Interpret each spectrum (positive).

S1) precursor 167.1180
MEDIUM | 96.0822 [C6H10N+], 103.0555 [C8H7+], 120.0823 [C8H10N+], 121.0785, 123.0910 [C7H11N2+], 124.0861, 124.0999, 135.0949, 136.0660, 138.1094, 167.1187 [precursor]
STRONG | 136.0980, 137.1076 [C8H13N2+], 149.1070 [C9H13N2+]
Result: Ion C9H15N2O+, likely [M+H]+ of C9H14N2O; structure open. Class: Diazines. Retention 1.1 min.
Candidates for C9H14N2O [M+H]+, with the chance of each: 2-(3,5,6-trimethylpyrazin-2-yl)ethanol, Cc1nc(C)c(CCO)nc1C, p=18%; none of these, p=82%

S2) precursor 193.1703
WEAK | 107.0636, 123.1060, 130.0865, 136.0442, 146.0639, 152.0840, 190.9675, 193.1698 [precursor]
MEDIUM | 123.0853, 135.0458, 137.0234, 138.1102, 149.1083 [C9H13N2+]
STRONG | 137.1080 [C8H13N2+]
Result: Ion formula C12H21N2+; adduct and structure open. Retention 1.1 min.

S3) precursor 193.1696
WEAK | 107.0497, 114.0605, 123.0926, 134.0886, 136.0441, 137.0259, 137.0659, 156.9499, 176.0745, 191.1546
MEDIUM | 135.0454, 138.1089, 193.1697 [precursor]
STRONG | 137.1077 [C8H13N2+]
Result: Ion formula C12H21N2+; adduct and structure open. Retention 1.2 min.

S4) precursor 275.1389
MEDIUM | 110.0731, 118.0632, 137.0991, 144.0826 [C10H10N+], 150.0546 [C8H8NO2+], 158.0744, 158.0897, 170.0656, 171.0658, 177.1098, 213.0879, 220.8841
STRONG | 146.0601 [C9H8NO+], 188.0678
Result: Ion C15H19N2O3+, likely [M+H]+ of C15H18N2O3; structure open. Retention 1.8 min.
Candidates for C15H18N2O3 [M+H]+, with the chance of each: 3-(1H-indol-3-yl)-2-(2-methylpropanamido)propanoic acid, CC(C)C(=O)NC(Cc1c[nH]c2ccccc12)C(=O)O, p=19%; none of these, p=81%

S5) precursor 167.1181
WEAK | 106.0651 [C7H8N+], 148.9667, 150.1085
MEDIUM | 103.0089, 109.0777 [C6H9N2+], 121.0769 [C7H9N2+], 124.0976, 134.0891, 139.0853, 147.0972, 167.1184 [precursor]
STRONG | 122.0846, 123.0926 [C7H11N2+], 149.1067 [C9H13N2+]
Result: Ion C9H15N2O+, likely [M+H]+ of C9H14N2O; structure open. Class: Diazines. Retention 2.1 min.

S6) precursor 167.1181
MEDIUM | 96.0703, 107.0643, 120.0831, 121.0738, 122.0854, 124.0964, 133.0777 [C8H9N2+], 134.0840, 137.1069 [C8H13N2+], 139.0873 [C7H11N2O+], 150.1120, 167.1159
STRONG | 123.0921 [C7H11N2+], 149.1072 [C9H13N2+]
Result: Ion C9H15N2O+, likely [M+H]+ of C9H14N2O; structure open. Retention 2.2 min.

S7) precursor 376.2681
WEAK | 95.0886, 102.0533, 133.1005 [C10H13+], 148.1214
MEDIUM | 107.0863 [C8H11+], 109.1025 [C8H13+], 121.1038, 135.1181 [C10H15+], 161.1335 [C12H17+], 217.1955 [C16H25+], 235.2056 [C16H27O+], 322.2404 [C19H32NO3+], 340.2469 [C19H34NO4+]
STRONG | 106.0509 [C3H8NO3+]
Result: Ion C19H38NO6+, likely [M+H]+ of C19H37NO6; structure open. Retention 4.0 min.
Candidates for C19H37NO6 [M+H]+, with the chance of each: O=C(CCCCCCCC(O)CCCCCCCO)NC(CO)C(=O)O (in silico), p=7%; O=C(CCCCCCCCC(O)CCCCCCO)NC(CO)C(=O)O (in silico), p=7%; none of these, p=86%

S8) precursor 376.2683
WEAK | 107.0530, 107.0873 [C8H11+], 135.1146, 147.1170 [C11H15+], 161.1334 [C12H17+]
MEDIUM | 95.0872 [C7H11+], 105.0705 [C8H9+], 109.1027 [C8H13+], 175.1470 [C13H19+], 217.1970 [C16H25+], 235.2047 [C16H27O+], 322.2348, 340.2486 [C19H34NO4+]
STRONG | 106.0508 [C3H8NO3+]
Result: Ion C19H38NO6+, likely [M+H]+ of C19H37NO6; structure open. Retention 4.2 min.
Candidates for C19H37NO6 [M+H]+, with the chance of each: O=C(CCCCCCCC(O)CCCCCCCO)NC(CO)C(=O)O (in silico), p=7%; O=C(CCCCCCCCC(O)CCCCCCO)NC(CO)C(=O)O (in silico), p=7%; none of these, p=86%

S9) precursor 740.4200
MEDIUM | 102.0576, 115.0878 [C5H11N2O+], 140.1084 [C8H14NO+], 185.1303 [C9H17N2O2+], 282.2799 [C18H36NO+], 283.2820, 309.1503, 327.1591, 412.2517, 412.3029, 693.4094, 740.4199 [precursor]
STRONG | 198.1237, 226.1203 [C8H13FN7+]
Result: Best formula C41H51F2N9O2 as [M+H]+; not identified further. Retention 5.9 min.

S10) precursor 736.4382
MEDIUM | 101.0725 [C4H9N2O+], 102.0577, 115.0859 [C5H11N2O+], 187.1415, 198.1233, 203.1006, 227.1191, 244.1327, 296.2917, 426.3196, 558.2998, 575.3213
STRONG | 226.1165, 231.0986
Result: C42H55FN9O2+ fits the precursor and fragments; [M+H]+ of C42H54FN9O2. Structure not assigned. Retention 6.2 min.

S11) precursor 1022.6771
MEDIUM | 437.2979, 568.3889, 582.4090
STRONG | 199.1819 [C11H23N2O+], 227.1742, 229.1191, 338.2317, 342.2026, 441.2692, 455.2903, 469.3246, 685.4488, 699.4626, 1022.6799 [precursor]
Result: [M+H]+ of C52H91N7O13: Surfactin B, CC(C)CCCCCCCCC1CC(=O)NC(CCC(=O)O)C(=O)NC(CC(C)C)C(=O)NC(CC(C)C)C(=O)NC(C(C)C)C(=O)NC(CC(=O)O)C(=O)NC(CC(C)C)C(=O)NC(CC(C)C)C(=O)O1, or an isomer much like it. Class: Peptidomimetics. Retention 7.6 min.
Candidates for C52H91N7O13 [M+H]+, with the chance of each: Surfactin B, CC(C)CCCCCCCCC1CC(=O)NC(CCC(=O)O)C(=O)NC(CC(C)C)C(=O)NC(CC(C)C)C(=O)NC(C(C)C)C(=O)NC(CC(=O)O)C(=O)NC(CC(C)C)C(=O)NC(CC(C)C)C(=O)O1, p=9%; CCC(C)C1NC(=O)C(CC(C)C)NC(=O)C(CC(=O)O)NC(=O)C(C(C)C)NC(=O)C(CC(C)C)NC(=O)C(CC(C)C)NC(=O)C(CCC(=O)O)NC(=O)CC(CCCCCCCCC(C)C)OC1=O, p=7%; CCC(C)CCCCCCCC1CC(=O)NC(CCC(=O)O)C(=O)NC(CC(C)C)C(=O)NC(CC(C)C)C(=O)NC(C(C)C)C(=O)NC(CC(=O)O)C(=O)NC(CC(C)C)C(=O)NC(CC(C)C)C(=O)O1, p=5%; none of these, p=79%

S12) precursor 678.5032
WEAK | 227.0224, 268.2607, 293.1459, 342.7836, 675.4948
MEDIUM | 95.0866 [C7H11+], 109.1020 [C8H13+], 123.1182 [C9H15+], 253.1377, 282.2807 [C18H36NO+], 299.2553, 523.4782 [C33H63O4+], 538.4914
STRONG | 537.4886 [C34H65O4+]
Result: PE 31:0, C36H72NO8P, [M+H]+; phosphatidylethanolamine by its class-specific fragments. Retention 8.2 min.

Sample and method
Species: Bacillus subtilis
Instrument: maXis
Run details: strain: EA-CB0015; genotype: morphotype S
Data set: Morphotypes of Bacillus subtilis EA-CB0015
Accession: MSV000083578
